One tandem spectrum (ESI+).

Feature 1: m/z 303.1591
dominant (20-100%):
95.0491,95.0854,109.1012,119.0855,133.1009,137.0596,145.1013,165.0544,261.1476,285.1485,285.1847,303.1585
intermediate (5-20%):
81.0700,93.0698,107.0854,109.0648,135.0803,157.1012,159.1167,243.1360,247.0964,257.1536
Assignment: The ion is C18H23O4+. Elutes at 8.0 min.
Annotated peaks: 303.1585 precursor; 285.1485 C18H21O3+ loss of H2O; 261.1476 C16H21O3+ loss of C2H2O; 257.1536 C17H21O2+ loss of CH2O2; 247.0964 C14H15O4+ loss of C4H8; 165.0544 C9H9O3+; 159.1167 C12H15+; 157.1012 C12H13+; 145.1013 C11H13+; 137.0596 C8H9O2+; 119.0855 C9H11+; 109.1012 C8H13+; 109.0648 C7H9O+; 107.0854 C8H11+; 95.0854 C7H11+; 95.0491 C6H7O+; 93.0698 C7H9+; 81.0700 C6H9+

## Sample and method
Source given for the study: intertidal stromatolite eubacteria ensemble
Instrument: Q Exactive
Study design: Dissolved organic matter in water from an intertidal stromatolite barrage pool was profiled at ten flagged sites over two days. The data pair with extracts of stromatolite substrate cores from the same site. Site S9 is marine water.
Material: pool water (dissolved organic matter)
Setting: stromatolite barrage pool
Method: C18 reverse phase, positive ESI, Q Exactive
Site: S8
Study: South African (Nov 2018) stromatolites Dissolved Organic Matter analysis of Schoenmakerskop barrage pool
